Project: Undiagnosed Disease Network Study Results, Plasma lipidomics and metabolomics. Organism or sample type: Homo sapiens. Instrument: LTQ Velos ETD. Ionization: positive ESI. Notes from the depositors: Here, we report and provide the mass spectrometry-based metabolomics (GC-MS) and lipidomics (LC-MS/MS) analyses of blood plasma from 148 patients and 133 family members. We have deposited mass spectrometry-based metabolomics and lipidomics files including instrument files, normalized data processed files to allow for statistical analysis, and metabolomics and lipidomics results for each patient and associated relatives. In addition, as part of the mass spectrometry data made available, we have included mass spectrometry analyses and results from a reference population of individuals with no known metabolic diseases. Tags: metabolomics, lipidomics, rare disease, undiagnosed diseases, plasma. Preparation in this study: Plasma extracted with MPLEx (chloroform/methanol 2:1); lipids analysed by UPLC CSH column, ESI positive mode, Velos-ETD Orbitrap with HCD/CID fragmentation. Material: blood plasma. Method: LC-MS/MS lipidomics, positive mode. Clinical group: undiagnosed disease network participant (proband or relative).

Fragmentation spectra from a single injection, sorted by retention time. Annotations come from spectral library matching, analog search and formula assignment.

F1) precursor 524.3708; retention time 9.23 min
104.107	469	C5H14NO+
125.000	11
184.074	999	C5H15NO4P+
258.110	29
341.305	32
447.288	11
506.361	119	C26H53NO6P+ loss of H2O
524.371	259	precursor
Assignment: [M+H]+ of LPC 18:0, C26H54NO7P (rule-based lipid annotation).

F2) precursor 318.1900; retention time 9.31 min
95.085	74	C7H11+
97.065	383	C6H9O+
99.044	999	C5H7O2+
101.060	137	C5H9O2+
109.065	57	C7H9O+
109.101	31
111.080	47	C7H11O+
113.060	118	C6H9O2+
115.075	304	C6H11O2+
123.080	54	C8H11O+
125.060	64	C7H9O2+
127.075	45	C7H11O2+
137.097	29
139.076	29
141.091	87	C8H13O2+
143.072	40
145.050	31
157.086	504	C8H13O3+
169.086	75	C9H13O3+
203.092	51	C9H15O5+
301.165	45	C15H25O6+ loss of NH3
318.189	194	precursor
Assignment: The ion is C15H28NO6+. Estimated probability 0.99.

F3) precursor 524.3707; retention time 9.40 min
104.107	452	C5H14NO+
125.000	13
184.073	999	C5H15NO4P+
258.110	28
341.306	33
447.286	12
506.360	117	C26H53NO6P+ loss of H2O
524.371	260	precursor
Assignment: Fragments are those of a lysophosphatidylcholine. Mass fits LPC 18:0, C26H54NO7P, as [M+H]+.

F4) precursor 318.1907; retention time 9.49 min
95.085	61	C7H11+
97.065	421	C6H9O+
99.044	999	C5H7O2+
101.059	141	C5H9O2+
109.065	54	C7H9O+
109.101	32
111.044	35
111.081	35
113.060	106	C6H9O2+
115.075	323	C6H11O2+
123.080	109	C8H11O+
125.059	54	C7H9O2+
127.075	41	C7H11O2+
137.096	40	C9H13O+
141.091	96	C8H13O2+
145.050	65	C6H9O4+
157.086	369	C8H13O3+
165.091	34
169.086	55	C9H13O3+
276.818	105
294.829	54
300.195	39
Assignment: C15H28NO6+; most likely C15H24O6 as [M+NH4]+. No structure assigned. Estimated probability 0.92.

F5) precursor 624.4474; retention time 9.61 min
97.065	161	C6H9O+
99.044	100	C5H7O2+
101.059	84	C5H9O2+
113.059	89	C6H9O2+
115.075	125	C6H11O2+
122.081	203
123.081	126	C8H11O+
133.085	60
142.099	57
165.091	999	C10H13O2+
177.971	64
179.832	62
184.074	76
207.223	52
221.085	183
225.045	76
369.827	55
431.389	147	C29H51O2+
450.315	63
523.159	63
Assignment: The ion is C35H62NO8+. Likely class: Prenol lipids. Estimated probability 0.92.

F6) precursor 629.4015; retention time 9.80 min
123.042	32
137.058	14
163.000	46	C6H4NaO4+
181.011	141	C6H6NaO5+
181.084	21
195.100	20
197.079	11
199.021	999	C6H8NaO6+
209.079	12
237.110	15
243.160	23
251.125	10
253.105	15
255.121	13
267.119	13
276.157	26
311.295	26
325.163	13
452.363	38
453.370	129	C29H50NaO2+
629.403	354	precursor
Assignment: C35H58NaO8+; most likely C35H58O8 as [M+Na]+. No structure assigned. Estimated probability 0.94.
Structure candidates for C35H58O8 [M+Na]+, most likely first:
- Cc1c(C)c2c(c(C)c1OC1OC(C(=O)O)C(O)C(O)C1O)CCC(C)(CCCC(C)CCCC(C)CCCC(C)C)O2 (in silico) (0.14)
- none of these (0.86)

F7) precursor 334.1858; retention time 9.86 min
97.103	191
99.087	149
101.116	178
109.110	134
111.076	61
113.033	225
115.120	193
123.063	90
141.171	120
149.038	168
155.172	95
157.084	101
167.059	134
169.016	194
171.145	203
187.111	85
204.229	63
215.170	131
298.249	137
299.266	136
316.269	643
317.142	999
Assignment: Unassigned.

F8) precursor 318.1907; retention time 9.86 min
95.085	76	C7H11+
97.065	465	C6H9O+
99.044	999	C5H7O2+
101.059	151	C5H9O2+
109.064	58	C7H9O+
111.044	40
111.080	50	C7H11O+
113.060	100	C6H9O2+
115.075	345	C6H11O2+
123.081	87	C8H11O+
125.060	63	C7H9O2+
125.098	26
137.096	42	C9H13O+
141.091	88	C8H13O2+
145.050	49	C6H9O4+
157.086	457	C8H13O3+
165.091	35
169.086	47	C9H13O3+
203.091	32
276.819	176
294.828	127
318.187	63
Assignment: C15H28NO6+; most likely C15H24O6 as [M+NH4]+. No structure assigned. Estimated probability 0.92.

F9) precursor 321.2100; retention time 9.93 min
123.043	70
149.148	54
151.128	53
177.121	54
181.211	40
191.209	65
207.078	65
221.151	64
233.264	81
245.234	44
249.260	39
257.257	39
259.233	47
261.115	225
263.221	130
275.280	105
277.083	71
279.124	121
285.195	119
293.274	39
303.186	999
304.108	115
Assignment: Not annotated.

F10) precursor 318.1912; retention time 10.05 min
95.085	76	C7H11+
97.064	410	C6H9O+
99.044	999	C5H7O2+
101.059	139	C5H9O2+
109.065	68	C7H9O+
109.101	50	C8H13+
111.044	48	C6H7O2+
111.080	57	C7H11O+
113.060	135	C6H9O2+
115.075	379	C6H11O2+
123.081	74	C8H11O+
125.060	60	C7H9O2+
127.075	35
141.091	87	C8H13O2+
142.099	37
143.071	40	C7H11O3+
145.050	33
157.086	395	C8H13O3+
165.090	40	C10H13O2+
169.087	71	C9H13O3+
276.818	147
294.827	82
Assignment: C15H28NO6+; most likely C15H24O6 as [M+NH4]+. No structure assigned. Estimated probability 0.92.

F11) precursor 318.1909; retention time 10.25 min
95.086	51	C7H11+
97.065	463	C6H9O+
99.044	999	C5H7O2+
101.060	141	C5H9O2+
109.065	64	C7H9O+
113.060	111	C6H9O2+
115.075	283	C6H11O2+
121.100	28
123.080	77	C8H11O+
125.060	52	C7H9O2+
125.096	29
127.075	33
137.096	39
141.091	81	C8H13O2+
142.099	38
145.050	35
153.091	30
157.086	366	C8H13O3+
169.086	32
203.091	39
276.818	54
294.829	44
Assignment: C15H28NO6+; most likely C15H24O6 as [M+NH4]+. No structure assigned. Estimated probability 0.93.

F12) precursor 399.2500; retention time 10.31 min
98.984	38	H4O4P+
101.060	13
101.096	94	C6H13O+
111.044	16
123.042	33
125.000	27	C2H6O4P+
137.057	13
143.010	113	C2H8O5P+
181.084	20
183.064	16
195.099	18
199.073	999	C6H16O5P+
209.078	14
213.055	21
225.088	25	C8H18O5P+
243.100	43	C8H20O6P+
267.120	41
296.296	15
299.162	358	C12H28O6P+
311.148	15
353.320	46
381.315	63
Assignment: [M+H]+ of C18H39O7P. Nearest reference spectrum Tri(butoxyethyl)phosphate, O(CCCC)CCOP(=O)(OCCOCCCC)OCCOCCCC; the fit is partial, so an isomer is as likely. (Organic acids and derivatives / Organic phosphoric acids and derivatives)

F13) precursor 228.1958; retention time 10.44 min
95.085	508	C7H11+
97.065	61	C6H9O+
97.101	198	C7H13+
107.085	46	C8H11+
109.101	495	C8H13+
111.080	76	C7H11O+
119.085	120	C9H11+
121.101	52	C9H13+
123.081	46	C8H11O+
123.117	76	C9H15+
133.101	186	C10H13+ loss of C3H13NO2
135.117	78	C10H15+ loss of C3H11NO2
137.096	103
147.117	104	C11H15+ loss of C2H11NO2
149.133	83	C11H17+ loss of C2H9NO2
151.112	55	C10H15O+ loss of C3H11NO
151.148	158	C11H19+ loss of C2H7NO2
175.148	999	C13H19+ loss of 2 H2O + NH3
193.159	557	C13H21O+ loss of H2O + NH3
210.185	718	C13H24NO+ loss of H2O
211.169	252	C13H23O2+ loss of NH3
228.196	630	precursor
Assignment: The ion is C13H26NO2+. Likely class: Fatty Acyls. Estimated probability 1.00.

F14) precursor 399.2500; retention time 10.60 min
98.984	38	H4O4P+
101.096	87	C6H13O+
111.044	19
123.042	31
125.000	33	C2H6O4P+
137.057	15
143.010	135	C2H8O5P+
181.084	23
183.063	16
195.100	17
199.073	999	C6H16O5P+
209.079	16
213.055	25
225.089	19	C8H18O5P+
243.099	45	C8H20O6P+
267.120	37
269.136	15
296.293	16
299.162	365	C12H28O6P+
311.147	18
353.320	50
381.315	64
Assignment: Formula C18H39O7P, ion [M+H]+. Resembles Tri(butoxyethyl)phosphate (CCCCOCCOP(=O)(OCCOCCCC)OCCOCCCC) but not peak for peak; possibly an isomer.

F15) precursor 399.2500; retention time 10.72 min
98.984	43	H4O4P+
101.096	96	C6H13O+
111.044	17
123.042	34
125.000	29	C2H6O4P+
129.055	20
137.057	17
143.010	123	C2H8O5P+
181.084	21
183.063	18
195.099	18
199.073	999	C6H16O5P+
213.055	24
225.090	20	C8H18O5P+
243.099	39	C8H20O6P+
267.120	38
269.137	14
299.162	354	C12H28O6P+
311.148	14
353.320	47
381.316	57
399.250	85	precursor
Assignment: Tentative: Tri(butoxyethyl)phosphate (C18H39O7P, [M+H]+), CCCCOCCOP(=O)(OCCOCCCC)OCCOCCCC, or a close isomer.

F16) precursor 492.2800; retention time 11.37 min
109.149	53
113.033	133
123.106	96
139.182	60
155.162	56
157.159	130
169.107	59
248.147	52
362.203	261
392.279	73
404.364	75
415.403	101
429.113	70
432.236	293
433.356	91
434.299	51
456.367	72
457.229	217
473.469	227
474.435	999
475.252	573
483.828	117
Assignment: No annotation.

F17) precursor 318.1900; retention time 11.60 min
95.085	56	C7H11+
97.064	411	C6H9O+
99.044	999	C5H7O2+
101.059	179	C5H9O2+
109.065	63	C7H9O+
109.101	37
111.080	51	C7H11O+
113.059	128	C6H9O2+
115.075	377	C6H11O2+
123.080	82	C8H11O+
125.060	49	C7H9O2+
127.075	50	C7H11O2+
137.096	58	C9H13O+
141.090	98	C8H13O2+
143.069	55	C7H11O3+
145.050	67	C6H9O4+
157.086	684	C8H13O3+
165.091	48	C10H13O2+
169.086	69	C9H13O3+
203.092	39
301.163	47	C15H25O6+ loss of NH3
318.189	208	precursor
Assignment: The ion is C15H28NO6+. Estimated probability 0.99.

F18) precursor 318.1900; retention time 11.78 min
95.085	67	C7H11+
97.064	415	C6H9O+
99.044	999	C5H7O2+
99.080	36
101.060	154	C5H9O2+
109.065	31
111.080	52	C7H11O+
113.060	102	C6H9O2+
115.075	378	C6H11O2+
123.080	107	C8H11O+
125.060	56	C7H9O2+
127.076	51	C7H11O2+
137.096	34
141.091	63	C8H13O2+
145.050	43	C6H9O4+
157.086	589	C8H13O3+
167.107	33
169.086	69	C9H13O3+
203.089	40
286.741	31
301.164	53	C15H25O6+ loss of NH3
318.191	228	precursor
Assignment: The ion is C15H28NO6+. Estimated probability 0.99.

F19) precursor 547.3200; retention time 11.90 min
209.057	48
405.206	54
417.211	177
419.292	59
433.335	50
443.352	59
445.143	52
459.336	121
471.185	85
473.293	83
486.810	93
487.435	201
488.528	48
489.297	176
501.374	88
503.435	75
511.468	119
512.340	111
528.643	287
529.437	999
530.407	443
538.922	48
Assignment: Unassigned.

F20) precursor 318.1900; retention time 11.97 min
95.085	64	C7H11+
97.064	378	C6H9O+
99.044	999	C5H7O2+
101.060	162	C5H9O2+
109.064	35
109.101	38
111.044	55	C6H7O2+
111.081	50	C7H11O+
113.060	135	C6H9O2+
115.075	385	C6H11O2+
123.080	85	C8H11O+
125.060	48	C7H9O2+
127.075	55	C7H11O2+
141.091	106	C8H13O2+
142.100	33
145.050	38
157.086	587	C8H13O3+
165.089	32
169.086	76	C9H13O3+
283.155	30
301.160	36
318.189	175	precursor
Assignment: C15H28NO6+; most likely C15H24O6 as [M+NH4]+. No structure assigned. Estimated probability 0.93.

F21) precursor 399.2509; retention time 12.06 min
98.984	103	H4O4P+
101.060	18
101.096	130	C6H13O+
109.101	24
111.044	26
123.042	49
125.000	53	C2H6O4P+
137.057	23
143.010	179	C2H8O5P+
181.084	41
183.062	28
195.099	25
199.073	999	C6H16O5P+
209.079	25
213.055	50
243.100	34	C8H20O6P+
267.121	76
296.295	23
299.162	217	C12H28O6P+
311.148	21
353.320	39
381.316	73
Assignment: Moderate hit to Tri(butoxyethyl)phosphate, CCCCOCCOP(=O)(OCCOCCCC)OCCOCCCC; C18H39O7P as [M+H]+. The formula is firmer than the structure.

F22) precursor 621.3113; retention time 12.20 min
147.117	49	C11H15+
159.081	84	C11H11O+
193.042	59
213.165	74	C16H21+
215.144	215	C15H19O+
223.053	262	C11H12O3P+
243.175	74	C17H23O+
271.206	398	C19H27O+
272.210	89
279.115	353	C15H20O3P+
280.119	59
335.178	248
336.182	53
377.092	55	C15H23O7P2+
433.155	354	C19H31O7P2+
434.159	67
453.124	260	C21H27O7P2+
454.128	70
509.187	514	C25H35O7P2+
510.190	165
565.249	64	C29H43O7P2+ loss of C4H8
621.312	999	precursor
Assignment: C33H51O7P2+; most likely C33H50O7P2 as [M+H]+. No structure assigned. Likely class: Benzene and substituted derivatives. Estimated probability 0.95.
Structure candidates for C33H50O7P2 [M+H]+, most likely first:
- CC(C)(C)c1ccc(OP2OCC3(CO2)COP(=O)(Oc2ccc(C(C)(C)C)cc2C(C)(C)C)OC3)c(C(C)(C)C)c1 (0.30)
- CC(C)(C)c1ccc(OP2(=O)OCC3(CO2)COP(=O)(c2ccc(C(C)(C)C)cc2C(C)(C)C)OC3)c(C(C)(C)C)c1 (in silico) (0.04)
- none of these (0.66)

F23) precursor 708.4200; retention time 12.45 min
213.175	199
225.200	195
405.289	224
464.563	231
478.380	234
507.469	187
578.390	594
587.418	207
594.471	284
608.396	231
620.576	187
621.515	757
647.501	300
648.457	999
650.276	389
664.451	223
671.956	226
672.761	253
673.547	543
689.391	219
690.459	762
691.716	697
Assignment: Not annotated.

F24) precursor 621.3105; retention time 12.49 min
147.117	26
159.080	74	C11H11O+
193.041	68
197.133	26
213.164	81	C16H21+
215.143	235	C15H19O+
223.052	373	C11H12O3P+
231.079	23
241.062	36
241.195	36
243.175	79	C17H23O+
271.206	416	C19H27O+
279.115	474	C15H20O3P+
297.125	47	C15H22O4P+
335.177	270	C19H28O3P+
377.091	43	C15H23O7P2+
397.060	69	C17H19O7P2+
433.154	220	C19H31O7P2+
453.123	481	C21H27O7P2+
509.186	999	C25H35O7P2+
565.248	108	C29H43O7P2+ loss of C4H8
621.310	832	precursor
Assignment: C33H51O7P2+; most likely C33H50O7P2 as [M+H]+. No structure assigned. Likely class: Benzene and substituted derivatives. Estimated probability 0.96.
Structure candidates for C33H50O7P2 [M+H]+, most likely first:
- CC(C)(C)c1ccc(OP2OCC3(CO2)COP(=O)(Oc2ccc(C(C)(C)C)cc2C(C)(C)C)OC3)c(C(C)(C)C)c1 (0.30)
- CC(C)(C)c1ccc(OP2(=O)OCC3(CO2)COP(=O)(c2ccc(C(C)(C)C)cc2C(C)(C)C)OC3)c(C(C)(C)C)c1 (in silico) (0.04)
- none of these (0.66)

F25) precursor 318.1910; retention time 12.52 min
95.086	63	C7H11+
97.065	463	C6H9O+
99.044	999	C5H7O2+
101.060	168	C5H9O2+
109.065	33
111.045	55	C6H7O2+
111.080	48	C7H11O+
113.060	144	C6H9O2+
115.075	353	C6H11O2+
123.080	80	C8H11O+
125.059	39
127.076	34
137.096	50	C9H13O+
141.090	58	C8H13O2+
143.071	33
145.050	57	C6H9O4+
157.086	451	C8H13O3+
165.091	34
169.087	69
203.092	36
222.903	31
257.996	47
Assignment: C15H28NO6+; most likely C15H24O6 as [M+NH4]+. No structure assigned. Estimated probability 0.93.
